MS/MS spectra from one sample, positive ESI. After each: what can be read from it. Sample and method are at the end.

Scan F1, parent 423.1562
248.0958 9 C15H17ClO+•
261.1035 2 C16H18ClO+ (loss of C6H10O5)
289.0983 6 C17H18ClO2+ (loss of C5H10O4)
291.1138 6 C17H20ClO2+ (loss of C5H8O4)
305.0933 3 C17H18ClO3+ (loss of C5H10O3)
315.1140 2 C19H20ClO2+ (loss of C3H8O4)
315.1505 5 C20H24ClO+ (loss of C2H4O5)
317.0933 10 C18H18ClO3+ (loss of C4H10O3)
335.1036 6 C18H20ClO4+ (loss of C4H8O2)
343.1087 7 C20H20ClO3+ (loss of C2H8O3)
345.0872 2 C19H18ClO4+ (loss of C3H10O2)
345.1248 4 C20H22ClO3+ (loss of C2H6O3)
359.1401 8 C21H24ClO3+ (loss of CH2O2 + H2O)
377.1505 49 C21H26ClO4+ (loss of CH2O2)
378.1538 7
387.1348 15 C22H24ClO4+ (loss of 2 H2O)
388.1389 3
405.1457 8 C22H26ClO5+ (loss of H2O)
423.1560 100 C22H28ClO6+ precursor
Assignment: Ion C22H28ClO6+, likely [M+H]+ of C22H27ClO6; structure open. (p = 0.95). RT 5.8 min.

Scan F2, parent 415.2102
55.0181 4 C3H3O+
83.0490 5 C5H7O+
111.0803 14 C7H11O+
119.0854 100 C9H11+
120.0887 6
220.1692 30
221.1726 6
327.1582 7 C20H23O4+ (loss of C4H8O2)
331.1168 7 C18H19O6+ (loss of C6H12)
Assignment: The ion is C24H31O6+. (p = 0.95). RT 6.1 min.
Ranked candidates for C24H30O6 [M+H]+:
  Austinoneol, C=C1C2(C)CC3=C(C)C4(C=CC(=O)OC4(C)C)CCC3(C)C1(C(=O)OC)C(=O)C2O 0.14
  not listed 0.86

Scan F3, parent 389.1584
55.0181 35 C3H3O+
69.0699 21 C5H9+
111.0803 73 C7H11O+
255.1010 36 C16H15O3+ (loss of C5H10O4)
261.0751 19 C14H13O5+ (loss of C7H12O2)
269.1166 28 C17H17O3+ (loss of C4H8O4)
271.0599 30 C15H11O5+ (loss of C6H14O2)
273.1116 25 C16H17O4+ (loss of C5H8O3)
283.0958 24 C17H15O4+ (loss of C4H10O3)
283.1321 23 C18H19O3+ (loss of C3H6O4)
285.1118 69 C17H17O4+ (loss of C4H8O3)
287.1271 30 C17H19O4+ (loss of C4H6O3)
295.1323 17 C19H19O3+ (loss of C2H6O4)
297.1116 17 C18H17O4+ (loss of C3H8O3)
311.1272 45 C19H19O4+ (loss of C2H6O3)
315.1219 70 C18H19O5+ (loss of C3H6O2)
329.1376 37 C19H21O5+ (loss of C2H4O2)
333.1328 17 C18H21O6+ (loss of C3H4O)
339.1219 44 C20H19O5+ (loss of CH6O2)
357.1324 56 C20H21O6+ (loss of CH4O)
371.1476 80 C21H23O6+ (loss of H2O)
389.1580 100 C21H25O7+ precursor
Assignment: The ion is C21H25O7+. (p = 1.00). RT 6.0 min.

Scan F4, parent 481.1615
55.0181 36 C3H3O+
55.0545 23 C4H7+
83.0490 46 C5H7O+
111.0803 100 C7H11O+
249.0310 22 C13H10ClO3+
285.0753 23 C16H13O5+ (loss of C8H17ClO3)
289.0619 31 C16H14ClO3+ (loss of C8H16O5)
303.0773 33 C17H16ClO3+ (loss of C7H14O5)
315.0778 15 C18H16ClO3+ (loss of C6H14O5)
315.1144 31 C19H20ClO2+ (loss of C5H10O6)
331.0724 48 C18H16ClO4+ (loss of C6H14O4)
333.0887 15 C18H18ClO4+ (loss of C6H12O4)
341.1374 21 C20H21O5+ (loss of C4H9ClO3)
349.0841 16 C18H18ClO5+ (loss of C6H12O3)
377.1139 29 C20H22ClO5+ (loss of C4H8O3)
385.1188 15 C22H22ClO4+ (loss of C2H8O4)
387.0976 60 C21H20ClO5+ (loss of C3H10O3)
389.1140 90 C21H22ClO5+ (loss of C3H8O3)
403.1298 30 C22H24ClO5+ (loss of C2H6O3)
405.1089 29 C21H22ClO6+ (loss of C3H8O2)
431.1245 29 C23H24ClO6+ (loss of CH6O2)
449.1350 71 C23H26ClO7+ (loss of CH4O)
Assignment: Ion C24H30ClO8+, likely [M+H]+ of C24H29ClO8; structure open. (p = 0.99). RT 6.0 min.

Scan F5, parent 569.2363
81.0698 23 C6H9+
99.0803 15 C6H11O+
113.0959 15 C7H13O+
213.0908 12 C14H13O2+
231.1012 47 C14H15O3+
232.1078 12
259.0959 27 C15H15O4+
351.1223 19 C21H19O5+
377.1375 33 C23H21O5+ (loss of C8H16O5)
379.1165 75 C22H19O6+ (loss of C9H18O4)
380.1197 12
393.1323 12 C23H21O6+ (loss of C8H16O4)
395.1479 48 C23H23O6+ (loss of C8H14O4)
397.1269 41 C22H21O7+ (loss of C9H16O3)
445.2003 16 C28H29O5+ (loss of C3H8O5)
463.2103 31 C28H31O6+ (loss of C3H6O4)
473.1947 41 C29H29O6+ (loss of C2H8O4)
481.2209 28 C28H33O7+ (loss of C3H4O3)
491.2054 100 C29H31O7+ (loss of C2H6O3)
492.2094 18
509.2160 54 C29H33O8+ (loss of C2H4O2)
569.2422 12 C31H37O10+ precursor
Assignment: The ion is C31H37O10+. (p = 0.96). RT 5.9 min.

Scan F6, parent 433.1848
55.0181 15 C3H3O+
69.0335 6 C4H5O+
111.0803 37 C7H11O+
119.0854 8 C9H11+
255.1374 8 C17H19O2+ (loss of C6H10O6)
269.1165 7 C17H17O3+ (loss of C6H12O5)
283.1323 6 C18H19O3+ (loss of C5H10O5)
297.1114 6 C18H17O4+ (loss of C5H12O4)
297.1477 11 C19H21O3+ (loss of C4H8O5)
313.1428 6 C19H21O4+ (loss of C4H8O4)
317.0936 10
325.1424 16 C20H21O4+ (loss of C3H8O4)
329.1739 23 C20H25O4+ (loss of C3H4O4)
333.0880 5
355.1530 11 C21H23O5+ (loss of C2H6O3)
357.1689 12 C21H25O5+ (loss of C2H4O3)
373.1635 8 C21H25O6+ (loss of C2H4O2)
387.1386 7
401.1584 100 C22H25O7+ (loss of CH4O)
402.1620 18
415.1293 38
416.1339 7
Assignment: Ion C23H29O8+, likely [M+H]+ of C23H28O8; structure open. (p = 0.93). RT 5.9 min.

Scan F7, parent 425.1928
69.0699 2 C5H9+
83.0489 5 C5H7O+
111.0803 6 C7H11O+
139.0728 6 C6H12NaO2+
251.1009 2
277.0989 3
278.1017 6
279.0956 25
280.0991 3
309.1108 4
310.1169 21 C17H19NaO4+•
311.1214 3
325.0463 3
335.1218 3
345.1339 5 C19H21O6+ (loss of C4H9Na)
352.0698 2
379.1481 4
381.1114 24
381.1679 33
382.1147 4
382.1712 5
425.1948 100 C23H30NaO6+ precursor
Assignment: Ion C23H30NaO6+, likely [M+Na]+ of C23H30O6; structure open. (p = 0.97). RT 5.9 min.

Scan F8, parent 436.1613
55.0181 22 C3H3O+
55.0545 10 C4H7+
57.0701 13 C4H9+
69.0335 9 C4H5O+
83.0490 11 C5H7O+
111.0803 61 C7H11O+
248.0957 9
289.1045 9
305.0928 12 C16H10FN6+ (loss of C4H9N3O2)
317.0945 13 C17H10FN6+ (loss of C3H9N3O2)
333.0887 12 C17H10FN6O+ (loss of C3H9N3O)
361.0828 58
362.0858 19
363.0803 18
389.1513 38 C19H16FN9+•
390.1538 16
391.1484 11 C18H17N9O2+•
403.1654 31
417.1450 100 C20H16FN9O+•
418.1485 39
419.1425 36
436.1581 33
Assignment: Formula C20H18FN9O2 ([M+H]+), rings plus double bonds: 16. No structure assigned. RT 6.0 min.

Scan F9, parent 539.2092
195.0625 28 C8H12NaO4+
281.0990 53 C12H18NaO6+
282.1024 3
367.1353 30 C16H24NaO8+ (loss of C8H12O4)
368.1393 3
453.1722 16 C20H30NaO10+ (loss of C4H6O2)
539.2092 100 C24H36NaO12+ precursor
Assignment: The ion is C24H36NaO12+. (p = 1.00). RT 5.9 min.

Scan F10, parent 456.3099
81.0698 12 C6H9+
83.0490 14 C5H7O+
86.0963 18 C5H12N+
107.0854 10 C8H11+
119.0854 13 C9H11+
121.1010 10 C9H13+
133.1010 15 C10H13+
147.1166 9 C11H15+
159.1165 9 C12H15+
169.0494 9 C8H9O4+
173.1322 24 C13H17+
183.1166 26 C14H15+
187.0599 9
220.1692 100 C14H22NO+
221.1726 9
392.2947 13 C27H38NO+ (loss of CH2O2 + H2O)
402.2786 10 C28H36NO+ (loss of 3 H2O)
408.2890 16 C27H38NO2+ (loss of CH4O2)
420.2889 72 C28H38NO2+ (loss of 2 H2O)
421.2924 13
438.2996 37 C28H40NO3+ (loss of H2O)
456.3100 65 C28H42NO4+ precursor
Assignment: The ion is C28H42NO4+. (p = 1.00). RT 6.0 min.

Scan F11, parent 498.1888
55.0181 25 C3H3O+
55.0545 30 C4H7+
57.0337 16 C3H5O+
69.0699 31 C5H9+
83.0490 49 C5H7O+
83.0854 16 C6H11+
111.0803 94 C7H11O+
283.0960 23 C14H18ClNO3+•
311.1274 24 C16H22ClNO3+•
339.1219 39 C17H22ClNO4+•
375.0969 22
389.1145 41 C21H22ClO5+ (loss of C3H11NO3)
403.0905 27
409.1404 47 C21H26ClO6+ (loss of C3H7NO2)
410.1432 23
411.1390 18
435.1190 36 C22H24ClO7+ (loss of C2H9NO)
437.1622 22
449.1350 100 C23H26ClO7+ (loss of CH7NO)
463.1500 18 C24H28ClO7+ (loss of H2O + NH3)
467.1667 17
481.1613 49 C24H30ClO8+ (loss of NH3)
Assignment: The ion is C24H33ClNO8+. (p = 0.96). RT 6.0 min.

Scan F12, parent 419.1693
55.0181 37 C3H3O+
55.0545 21 C4H7+
69.0335 23 C4H5O+
69.0699 18 C5H9+
83.0490 25 C5H7O+
111.0803 100 C7H11O+
119.0853 23 C9H11+
120.0887 16
285.1120 28 C17H17O4+ (loss of C5H10O4)
297.1480 17 C19H21O3+ (loss of C3H6O5)
299.1277 25 C18H19O4+ (loss of C4H8O4)
309.1117 17 C19H17O4+ (loss of C3H10O4)
313.1067 17 C18H17O5+ (loss of C4H10O3)
317.1375 33 C18H21O5+ (loss of C4H6O3)
327.1220 31 C19H19O5+ (loss of C3H8O3)
341.1376 18 C20H21O5+ (loss of C2H6O3)
343.1531 97 C20H23O5+ (loss of C2H4O3)
344.1571 17
359.1472 19 C20H23O6+ (loss of C2H4O2)
363.0784 20
390.1821 23
401.1562 46
Assignment: The ion is C22H27O8+. (p = 0.96). RT 5.8 min.

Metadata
Organism: Alternaria
Instrument: Q Exactive
Preparation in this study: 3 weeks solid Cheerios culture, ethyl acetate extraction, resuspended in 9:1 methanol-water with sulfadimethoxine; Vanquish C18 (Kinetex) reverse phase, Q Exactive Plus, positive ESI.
Material: fungal culture extract
Extract: ethyl acetate
Method: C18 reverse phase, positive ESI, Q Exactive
Time: 3 weeks
Study: Chemical and Genetic Fungal Diversity
Tags: LCMS, ALTERNARIA
Accession: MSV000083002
